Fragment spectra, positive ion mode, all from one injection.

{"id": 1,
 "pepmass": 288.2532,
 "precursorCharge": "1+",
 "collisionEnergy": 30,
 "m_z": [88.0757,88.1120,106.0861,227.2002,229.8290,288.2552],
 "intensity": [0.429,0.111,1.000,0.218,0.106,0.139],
 "ion": ["C4H10NO+","C5H14N+","C4H12NO2+","C14H27O2+","","C16H34NO3+ precursor"]}
ID: [M+H]+ of C16H33NO3: Lauryl diethanolamide, CCCCCCCCCCCC(=O)N(CCO)CCO, or an isomer much like it. Estimated probability 0.98. Observed at 18.8 min.
Possible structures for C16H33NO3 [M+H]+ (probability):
- Lauryl diethanolamide, CCCCCCCCCCCC(=O)N(CCO)CCO, p=0.16
- something else, p=0.84

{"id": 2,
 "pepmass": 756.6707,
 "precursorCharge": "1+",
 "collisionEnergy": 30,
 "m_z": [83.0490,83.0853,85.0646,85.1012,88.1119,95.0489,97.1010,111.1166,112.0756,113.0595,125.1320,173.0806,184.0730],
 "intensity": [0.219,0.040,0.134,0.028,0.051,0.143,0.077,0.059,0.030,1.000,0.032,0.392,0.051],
 "ion": ["C5H7O+","","C5H9O+","","","C6H7O+","C7H13+","C8H15+","","C6H9O2+","","C8H13O4+",""]}
ID: Best ion formula, uncertain: C45H90NO7+. Estimated probability 0.71. Observed at 18.8 min.

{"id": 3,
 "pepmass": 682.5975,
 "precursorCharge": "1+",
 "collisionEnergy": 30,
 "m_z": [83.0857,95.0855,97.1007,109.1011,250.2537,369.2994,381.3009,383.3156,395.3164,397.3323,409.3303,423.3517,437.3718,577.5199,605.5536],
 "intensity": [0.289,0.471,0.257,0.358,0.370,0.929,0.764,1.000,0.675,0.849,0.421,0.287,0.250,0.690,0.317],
 "ion": ["C6H11+","C7H11+","C7H13+","C8H13+","","C22H41O4+","","C23H43O4+","","","C25H45O4+","","","C40H67NO+•",""]}
ID: The ion is C41H80NO6+. Estimated probability 0.97. Observed at 18.8 min.

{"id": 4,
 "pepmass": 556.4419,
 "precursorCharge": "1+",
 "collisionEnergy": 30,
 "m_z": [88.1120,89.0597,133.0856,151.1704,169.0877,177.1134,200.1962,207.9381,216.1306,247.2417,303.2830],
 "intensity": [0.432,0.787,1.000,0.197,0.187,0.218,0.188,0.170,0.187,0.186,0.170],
 "ion": ["","C4H9O2+","C6H13O3+","","C12H11N+•","","","","","C18H31+",""]}
ID: The ion is C28H62NO9+. Estimated probability 0.97. Observed at 18.8 min.

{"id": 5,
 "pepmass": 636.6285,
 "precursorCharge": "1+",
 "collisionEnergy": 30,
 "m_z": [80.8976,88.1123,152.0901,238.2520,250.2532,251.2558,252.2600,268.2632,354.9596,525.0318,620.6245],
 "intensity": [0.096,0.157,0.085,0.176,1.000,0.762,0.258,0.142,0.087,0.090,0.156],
 "ion": ["","C5H14N+","","C16H32N+","C17H32N+","","","C17H34NO+","","",""]}
ID: Likely formula C41H81NO3 ([M+H]+, ion C41H82NO3+). Likely class: Sphingolipids. Estimated probability 0.95. Observed at 18.8 min.

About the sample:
Acquired on: Thermo Orbitrap ID-X Tribrid
Study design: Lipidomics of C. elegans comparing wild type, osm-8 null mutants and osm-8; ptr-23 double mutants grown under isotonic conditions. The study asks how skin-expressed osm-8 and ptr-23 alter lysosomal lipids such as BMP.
Run type: pooled QC
Method: positive mode lipidomics, C18
Sample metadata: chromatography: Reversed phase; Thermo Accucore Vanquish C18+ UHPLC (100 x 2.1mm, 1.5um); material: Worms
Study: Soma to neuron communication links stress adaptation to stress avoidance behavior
